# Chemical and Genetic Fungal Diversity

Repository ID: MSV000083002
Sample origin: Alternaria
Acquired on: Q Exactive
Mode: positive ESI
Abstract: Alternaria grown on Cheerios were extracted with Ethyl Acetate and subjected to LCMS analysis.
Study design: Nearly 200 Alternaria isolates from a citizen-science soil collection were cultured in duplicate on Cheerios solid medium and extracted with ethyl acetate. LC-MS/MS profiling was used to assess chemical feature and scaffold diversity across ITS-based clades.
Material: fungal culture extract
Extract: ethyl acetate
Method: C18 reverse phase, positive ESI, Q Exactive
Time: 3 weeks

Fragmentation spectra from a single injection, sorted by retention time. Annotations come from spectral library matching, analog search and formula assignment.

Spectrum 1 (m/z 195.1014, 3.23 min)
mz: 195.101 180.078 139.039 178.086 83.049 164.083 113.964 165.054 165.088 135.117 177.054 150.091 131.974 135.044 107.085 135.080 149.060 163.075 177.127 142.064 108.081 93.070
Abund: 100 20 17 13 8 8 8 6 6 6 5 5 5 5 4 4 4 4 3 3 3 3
The ion is C11H15O3+.
Assigned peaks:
  83.049 C5H7O+
  93.070 C7H9+
  107.085 C8H11+ (C3H4O3 lost)
  135.044 C8H7O2+ (C3H8O lost)
  135.080 C9H11O+ (C2H4O2 lost)
  139.039 C7H7O3+ (C4H8 lost)
  149.060 C9H9O2+ (C2H6O lost)
  163.075 C10H11O2+ (CH4O lost)
  164.083 C10H12O2+•
  165.054 C9H9O3+ (C2H6 lost)
  180.078 C10H12O3+•
  195.101 C11H15O3+ (precursor)

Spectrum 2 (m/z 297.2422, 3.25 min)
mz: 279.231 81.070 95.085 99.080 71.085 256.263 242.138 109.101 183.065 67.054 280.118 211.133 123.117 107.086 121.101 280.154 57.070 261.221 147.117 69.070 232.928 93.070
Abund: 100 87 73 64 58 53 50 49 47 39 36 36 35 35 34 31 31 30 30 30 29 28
The ion is C18H33O3+.
Assigned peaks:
  57.070 C4H9+
  67.054 C5H7+
  69.070 C5H9+
  71.085 C5H11+
  81.070 C6H9+
  93.070 C7H9+
  95.085 C7H11+
  99.080 C6H11O+
  107.086 C8H11+
  109.101 C8H13+
  121.101 C9H13+
  123.117 C9H15+
  147.117 C11H15+
  211.133 C12H19O3+ (C6H14 lost)
  261.221 C18H29O+ (2 H2O lost)
  279.231 C18H31O2+ (H2O lost)

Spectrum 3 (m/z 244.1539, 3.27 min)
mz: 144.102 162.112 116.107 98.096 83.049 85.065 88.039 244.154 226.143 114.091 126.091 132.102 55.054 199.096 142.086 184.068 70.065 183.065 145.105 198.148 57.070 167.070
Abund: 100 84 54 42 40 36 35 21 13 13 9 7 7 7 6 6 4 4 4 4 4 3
The ion is C12H22NO4+. Class: Carboxylic acids and derivatives.
Assigned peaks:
  55.054 C4H7+
  70.065 C4H8N+
  83.049 C5H7O+
  85.065 C5H9O+
  88.039 C3H6NO2+
  98.096 C6H12N+
  114.091 C6H12NO+
  116.107 C6H14NO+
  126.091 C7H12NO+
  132.102 C6H14NO2+
  142.086 C7H12NO2+
  144.102 C7H14NO2+
  162.112 C7H16NO3+ (C5H6O lost)
  199.096 C10H15O4+ (C2H7N lost)
  226.143 C12H20NO3+ (H2O lost)
  244.154 C12H22NO4+ (precursor)

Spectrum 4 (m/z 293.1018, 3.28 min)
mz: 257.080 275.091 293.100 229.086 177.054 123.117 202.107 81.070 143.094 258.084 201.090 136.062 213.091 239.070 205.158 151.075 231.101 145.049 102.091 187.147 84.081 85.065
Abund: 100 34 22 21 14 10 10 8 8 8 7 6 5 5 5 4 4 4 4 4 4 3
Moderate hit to Altenuene, COc1cc(O)c2c(c1)C1=CC(O)C(O)CC1(C)OC2=O; C15H16O6 as [M+H]+. The formula is firmer than the structure. Compound class: Organoheterocyclic compounds > Benzopyrans.
Assigned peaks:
  201.090 C13H13O2+ (C2H4O4 lost)
  213.091 C14H13O2+ (CH4O4 lost)
  229.086 C14H13O3+ (CH2O2 + H2O lost)
  231.101 C14H15O3+ (CH2O3 lost)
  239.070 C15H11O3+ (3 H2O lost)
  257.080 C15H13O4+ (2 H2O lost)
  275.091 C15H15O5+ (H2O lost)
  293.100 C15H17O6+ (precursor)

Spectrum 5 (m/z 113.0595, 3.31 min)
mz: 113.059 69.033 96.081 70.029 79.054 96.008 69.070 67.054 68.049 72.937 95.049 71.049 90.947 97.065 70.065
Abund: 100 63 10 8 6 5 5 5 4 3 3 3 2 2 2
The ion is C6H9O2+.
Assigned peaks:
  67.054 C5H7+ (CH2O2 lost)
  69.033 C4H5O+ (C2H4O lost)
  69.070 C5H9+ (CO2 lost)
  71.049 C4H7O+ (C2H2O lost)
  95.049 C6H7O+ (H2O lost)
  113.059 C6H9O2+ (precursor)
Structure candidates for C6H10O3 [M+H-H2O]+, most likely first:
  (Hydroxyethyl)methacrylate, C=C(C)C(=O)OCCO: 0.39
  something else: 0.61

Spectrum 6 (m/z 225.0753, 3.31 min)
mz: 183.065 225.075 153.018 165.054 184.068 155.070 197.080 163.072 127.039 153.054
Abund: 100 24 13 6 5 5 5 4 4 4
The ion is C11H13O5+.
Assigned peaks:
  153.018 C7H5O4+ (C4H8O lost)
  155.070 C8H11O3+ (C3H2O2 lost)
  165.054 C9H9O3+ (C2H4O2 lost)
  183.065 C9H11O4+ (C2H2O lost)
  197.080 C10H13O4+ (CO lost)
  225.075 C11H13O5+ (precursor)

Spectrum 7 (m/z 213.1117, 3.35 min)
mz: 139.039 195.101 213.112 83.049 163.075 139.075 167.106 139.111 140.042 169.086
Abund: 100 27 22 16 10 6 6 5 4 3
The ion is C11H17O4+.
Assigned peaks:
  83.049 C5H7O+
  139.039 C7H7O3+ (C4H10O lost)
  139.075 C8H11O2+ (C3H6O2 lost)
  139.111 C9H15O+ (C2H2O3 lost)
  163.075 C10H11O2+ (CH6O2 lost)
  167.106 C10H15O2+ (CH2O2 lost)
  195.101 C11H15O3+ (H2O lost)
  213.112 C11H17O4+ (precursor)

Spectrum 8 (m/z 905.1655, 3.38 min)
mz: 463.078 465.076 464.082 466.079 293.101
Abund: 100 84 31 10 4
Not annotated.

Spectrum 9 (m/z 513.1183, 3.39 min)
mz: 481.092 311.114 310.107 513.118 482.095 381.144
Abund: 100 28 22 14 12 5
Unknown.

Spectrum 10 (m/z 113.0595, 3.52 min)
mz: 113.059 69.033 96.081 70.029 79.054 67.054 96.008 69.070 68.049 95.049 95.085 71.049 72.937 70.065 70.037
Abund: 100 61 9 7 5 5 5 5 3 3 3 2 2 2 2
The ion is C6H9O2+. May be an in-source fragment.
Assigned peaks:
  67.054 C5H7+ (CH2O2 lost)
  69.033 C4H5O+ (C2H4O lost)
  69.070 C5H9+ (CO2 lost)
  95.049 C6H7O+ (H2O lost)
  113.059 C6H9O2+ (precursor)

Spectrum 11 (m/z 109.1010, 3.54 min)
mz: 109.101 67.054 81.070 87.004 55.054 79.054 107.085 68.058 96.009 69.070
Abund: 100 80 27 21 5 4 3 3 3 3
The ion is C8H13+.
Assigned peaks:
  55.054 C4H7+ (C4H6 lost)
  67.054 C5H7+ (C3H6 lost)
  79.054 C6H7+ (C2H6 lost)
  81.070 C6H9+ (C2H4 lost)
  109.101 C8H13+ (precursor)

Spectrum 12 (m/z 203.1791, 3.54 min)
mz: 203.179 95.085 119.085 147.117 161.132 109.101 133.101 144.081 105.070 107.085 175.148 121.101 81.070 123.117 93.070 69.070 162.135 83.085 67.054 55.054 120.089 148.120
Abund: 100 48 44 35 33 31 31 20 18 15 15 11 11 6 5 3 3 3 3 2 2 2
The ion is C15H23+.
Assigned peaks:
  55.054 C4H7+
  67.054 C5H7+
  69.070 C5H9+
  81.070 C6H9+
  83.085 C6H11+
  93.070 C7H9+
  95.085 C7H11+
  105.070 C8H9+ (C7H14 lost)
  107.085 C8H11+ (C7H12 lost)
  109.101 C8H13+ (C7H10 lost)
  119.085 C9H11+ (C6H12 lost)
  121.101 C9H13+ (C6H10 lost)
  123.117 C9H15+ (C6H8 lost)
  133.101 C10H13+ (C5H10 lost)
  147.117 C11H15+ (C4H8 lost)
  161.132 C12H17+ (C3H6 lost)
  175.148 C13H19+ (C2H4 lost)
  203.179 C15H23+ (precursor)

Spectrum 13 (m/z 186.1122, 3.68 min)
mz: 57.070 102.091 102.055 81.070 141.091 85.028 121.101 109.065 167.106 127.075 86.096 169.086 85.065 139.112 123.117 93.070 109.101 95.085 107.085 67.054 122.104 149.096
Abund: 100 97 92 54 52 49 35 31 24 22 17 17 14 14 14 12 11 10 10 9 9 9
The ion is C9H16NO3+.
Assigned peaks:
  57.070 C4H9+
  67.054 C5H7+
  81.070 C6H9+
  85.028 C4H5O2+
  85.065 C5H9O+
  86.096 C5H12N+
  93.070 C7H9+ (C2H7NO3 lost)
  95.085 C7H11+ (C2H5NO3 lost)
  102.055 C4H8NO2+ (C5H8O lost)
  102.091 C5H12NO+ (C4H4O2 lost)
  107.085 C8H11+ (CH5NO3 lost)
  109.065 C7H9O+ (C2H7NO2 lost)
  109.101 C8H13+ (CH3NO3 lost)
  127.075 C7H11O2+ (C2H5NO lost)
  141.091 C8H13O2+ (CH3NO lost)
  169.086 C9H13O3+ (NH3 lost)

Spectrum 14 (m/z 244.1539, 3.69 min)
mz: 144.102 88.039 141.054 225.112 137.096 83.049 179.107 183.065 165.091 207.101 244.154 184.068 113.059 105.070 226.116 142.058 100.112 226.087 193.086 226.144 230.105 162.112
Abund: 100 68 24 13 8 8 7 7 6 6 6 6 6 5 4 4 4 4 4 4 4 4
The ion is C12H22NO4+. Class: Carboxylic acids and derivatives.
Assigned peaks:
  83.049 C5H7O+
  88.039 C3H6NO2+
  100.112 C6H14N+
  105.070 C8H9+
  113.059 C6H9O2+
  137.096 C9H13O+
  141.054 C7H9O3+
  144.102 C7H14NO2+
  165.091 C10H13O2+ (C2H9NO2 lost)
  179.107 C11H15O2+ (CH7NO2 lost)
  244.154 C12H22NO4+ (precursor)

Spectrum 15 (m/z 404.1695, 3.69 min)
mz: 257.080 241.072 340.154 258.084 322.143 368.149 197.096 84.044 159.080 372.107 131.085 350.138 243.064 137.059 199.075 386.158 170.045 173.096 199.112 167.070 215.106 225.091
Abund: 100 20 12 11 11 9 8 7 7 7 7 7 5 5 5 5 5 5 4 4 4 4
C21H26NO7+; most likely C21H25NO7 as [M+H]+. No structure assigned.
Assigned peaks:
  84.044 C4H6NO+
  131.085 C10H11+
  137.059 C8H9O2+
  159.080 C11H11O+
  167.070 C9H11O3+
  170.045 C7H8NO4+
  173.096 C12H13O+
  197.096 C14H13O+
  199.075 C13H11O2+
  199.112 C14H15O+
  215.106 C14H15O2+
  225.091 C15H13O2+
  241.072 C14H11NO3+•
  243.064 C14H11O4+
  257.080 C15H13O4+
  322.143 C20H20NO3+ (CH6O4 lost)
  340.154 C20H22NO4+ (CH2O2 + H2O lost)
  350.138 C21H20NO4+ (3 H2O lost)
  368.149 C21H22NO5+ (2 H2O lost)
  386.158 C21H24NO6+ (H2O lost)

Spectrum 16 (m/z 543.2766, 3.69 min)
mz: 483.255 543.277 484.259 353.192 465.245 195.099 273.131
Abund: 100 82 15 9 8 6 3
C25H44NaO11+; most likely C25H44O11 as [M+Na]+. No structure assigned. Class: Prenol lipids.
Assigned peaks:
  195.099 C9H16NaO3+
  353.192 C17H30NaO6+
  465.245 C23H38NaO8+ (C2H6O3 lost)
  483.255 C23H40NaO9+ (C2H4O2 lost)
  543.277 C25H44NaO11+ (precursor)

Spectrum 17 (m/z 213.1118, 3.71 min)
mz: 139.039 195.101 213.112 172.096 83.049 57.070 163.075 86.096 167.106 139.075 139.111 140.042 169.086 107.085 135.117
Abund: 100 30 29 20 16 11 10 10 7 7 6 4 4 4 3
The ion is C11H17O4+.
Assigned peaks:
  57.070 C4H9+
  83.049 C5H7O+
  139.039 C7H7O3+ (C4H10O lost)
  139.075 C8H11O2+ (C3H6O2 lost)
  139.111 C9H15O+ (C2H2O3 lost)
  163.075 C10H11O2+ (CH6O2 lost)
  167.106 C10H15O2+ (CH2O2 lost)
  169.086 C9H13O3+ (C2H4O lost)
  195.101 C11H15O3+ (H2O lost)
  213.112 C11H17O4+ (precursor)

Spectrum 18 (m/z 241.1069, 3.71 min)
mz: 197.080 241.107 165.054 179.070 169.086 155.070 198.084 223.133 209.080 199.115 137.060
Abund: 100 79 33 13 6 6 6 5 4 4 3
C12H17O5+; most likely C12H16O5 as [M+H]+. No structure assigned.
Assigned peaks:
  155.070 C8H11O3+ (C4H6O2 lost)
  165.054 C9H9O3+ (C3H8O2 lost)
  169.086 C9H13O3+ (C3H4O2 lost)
  179.070 C10H11O3+ (C2H6O2 lost)
  197.080 C10H13O4+ (C2H4O lost)
  209.080 C11H13O4+ (CH4O lost)
  241.107 C12H17O5+ (precursor)
Structure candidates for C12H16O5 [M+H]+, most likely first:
  COC(=O)C1=C2CCC3(CC2OC1)OCCO3: 0.12
  COC(=O)C1C(=O)CC2CC3(CC21)OCCO3: 0.08
  COc1c2c(oc(=O)c1C)C(C)(O)C(C)OC2 (in silico): 0.06
  COC(=O)C1=CC(C)CC(=O)C1C1OCCO1: 0.06
  COC1=CC(=O)OC12CCC1(CC2)OCCO1: 0.03
  something else: 0.65

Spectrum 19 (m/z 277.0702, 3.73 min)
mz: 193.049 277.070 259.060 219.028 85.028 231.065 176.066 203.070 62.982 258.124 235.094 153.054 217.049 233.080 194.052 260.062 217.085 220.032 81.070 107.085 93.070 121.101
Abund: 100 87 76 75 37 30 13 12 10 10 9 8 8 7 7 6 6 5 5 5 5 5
The ion is C14H13O6+.
Assigned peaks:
  81.070 C6H9+
  85.028 C4H5O2+
  93.070 C7H9+
  153.054 C8H9O3+
  193.049 C10H9O4+ (C4H4O2 lost)
  203.070 C12H11O3+ (C2H2O3 lost)
  217.049 C12H9O4+ (C2H4O2 lost)
  219.028 C11H7O5+ (C3H6O lost)
  231.065 C13H11O4+ (CH2O2 lost)
  233.080 C13H13O4+ (CO2 lost)
  259.060 C14H11O5+ (H2O lost)
  277.070 C14H13O6+ (precursor)

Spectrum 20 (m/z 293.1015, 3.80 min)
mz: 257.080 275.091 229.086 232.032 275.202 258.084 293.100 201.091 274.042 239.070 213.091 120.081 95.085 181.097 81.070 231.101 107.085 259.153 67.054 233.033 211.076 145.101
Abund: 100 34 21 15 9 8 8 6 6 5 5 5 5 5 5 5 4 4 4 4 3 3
C15H16O6, [M+H]+: Altenuene or an isomer (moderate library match). COc1cc(O)c2c(c1)C1=CC(O)C(O)CC1(C)OC2=O. Class: Benzopyrans.
Assigned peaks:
  201.091 C13H13O2+ (C2H4O4 lost)
  213.091 C14H13O2+ (CH4O4 lost)
  229.086 C14H13O3+ (CH2O2 + H2O lost)
  231.101 C14H15O3+ (CH2O3 lost)
  239.070 C15H11O3+ (3 H2O lost)
  257.080 C15H13O4+ (2 H2O lost)
  275.091 C15H15O5+ (H2O lost)
  293.100 C15H17O6+ (precursor)

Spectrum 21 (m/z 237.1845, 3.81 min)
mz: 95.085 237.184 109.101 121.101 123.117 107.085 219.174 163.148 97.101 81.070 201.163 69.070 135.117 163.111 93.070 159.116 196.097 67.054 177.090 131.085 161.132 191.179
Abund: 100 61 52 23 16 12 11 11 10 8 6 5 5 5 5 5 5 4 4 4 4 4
The ion is C15H25O2+.
Assigned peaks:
  67.054 C5H7+
  69.070 C5H9+
  81.070 C6H9+
  93.070 C7H9+
  95.085 C7H11+
  97.101 C7H13+
  107.085 C8H11+
  109.101 C8H13+
  121.101 C9H13+
  123.117 C9H15+
  135.117 C10H15+
  159.116 C12H15+ (C3H10O2 lost)
  161.132 C12H17+ (C3H8O2 lost)
  163.111 C11H15O+ (C4H10O lost)
  163.148 C12H19+ (C3H6O2 lost)
  191.179 C14H23+ (CH2O2 lost)
  201.163 C15H21+ (2 H2O lost)
  219.174 C15H23O+ (H2O lost)
  237.184 C15H25O2+ (precursor)

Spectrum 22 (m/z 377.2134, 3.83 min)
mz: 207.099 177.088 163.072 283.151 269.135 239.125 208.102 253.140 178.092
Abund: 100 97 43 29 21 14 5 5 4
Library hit: COCN(CO)c1nc(N(COC)COC)nc(N(COC)COC)n1; C14H28N6O6; [M+H]+.
Assigned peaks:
  163.072 C6H7N6+
  177.088 C7H9N6+
  207.099 C8H11N6O+
  283.151 C11H19N6O3+ (C3H10O3 lost)

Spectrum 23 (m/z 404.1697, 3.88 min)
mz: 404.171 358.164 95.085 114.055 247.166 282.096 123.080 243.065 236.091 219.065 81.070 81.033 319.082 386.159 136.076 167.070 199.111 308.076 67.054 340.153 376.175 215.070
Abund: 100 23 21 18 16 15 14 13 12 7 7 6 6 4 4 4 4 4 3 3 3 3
C21H26NO7+; most likely C21H25NO7 as [M+H]+. No structure assigned.
Assigned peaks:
  67.054 C5H7+
  81.033 C5H5O+
  81.070 C6H9+
  95.085 C7H11+
  114.055 C5H8NO2+
  123.080 C8H11O+
  136.076 C8H10NO+
  167.070 C9H11O3+
  199.111 C14H15O+
  215.070 C13H11O3+
  219.065 C12H11O4+
  236.091 C12H14NO4+
  243.065 C14H11O4+
  282.096 C13H16NO6+
  308.076 C14H14NO7+ (C7H12 lost)
  340.153 C20H22NO4+ (CH2O2 + H2O lost)
  358.164 C20H24NO5+ (CH2O2 lost)
  376.175 C20H26NO6+ (CO lost)
  386.159 C21H24NO6+ (H2O lost)
  404.171 C21H26NO7+ (precursor)

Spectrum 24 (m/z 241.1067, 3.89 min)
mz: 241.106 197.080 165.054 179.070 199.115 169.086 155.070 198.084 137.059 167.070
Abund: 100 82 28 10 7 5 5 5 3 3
C12H17O5+; most likely C12H16O5 as [M+H]+. No structure assigned.
Assigned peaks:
  155.070 C8H11O3+ (C4H6O2 lost)
  165.054 C9H9O3+ (C3H8O2 lost)
  169.086 C9H13O3+ (C3H4O2 lost)
  179.070 C10H11O3+ (C2H6O2 lost)
  197.080 C10H13O4+ (C2H4O lost)
  241.106 C12H17O5+ (precursor)
Structure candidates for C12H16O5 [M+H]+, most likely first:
  COC(=O)C1=C2CCC3(CC2OC1)OCCO3: 0.12
  COC(=O)C1C(=O)CC2CC3(CC21)OCCO3: 0.08
  COc1c2c(oc(=O)c1C)C(C)(O)C(C)OC2 (in silico): 0.06
  COC(=O)C1=CC(C)CC(=O)C1C1OCCO1: 0.06
  COC1=CC(=O)OC12CCC1(CC2)OCCO1: 0.03
  something else: 0.65

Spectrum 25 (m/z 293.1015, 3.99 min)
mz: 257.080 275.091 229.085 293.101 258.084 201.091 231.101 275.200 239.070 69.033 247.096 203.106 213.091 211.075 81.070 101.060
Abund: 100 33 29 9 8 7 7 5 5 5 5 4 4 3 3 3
Tentative: Altenuene (C15H16O6, [M+H]+), COc1cc(O)c2c(c1)C1=CC(O)C(O)CC1(C)OC2=O, or a close isomer. Class: Organoheterocyclic compounds / Benzopyrans.
Assigned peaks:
  69.033 C4H5O+
  201.091 C13H13O2+ (C2H4O4 lost)
  203.106 C13H15O2+ (C2H2O4 lost)
  211.075 C14H11O2+ (CH6O4 lost)
  213.091 C14H13O2+ (CH4O4 lost)
  229.085 C14H13O3+ (CH2O2 + H2O lost)
  231.101 C14H15O3+ (CH2O3 lost)
  239.070 C15H11O3+ (3 H2O lost)
  257.080 C15H13O4+ (2 H2O lost)
  275.091 C15H15O5+ (H2O lost)
  293.101 C15H17O6+ (precursor)
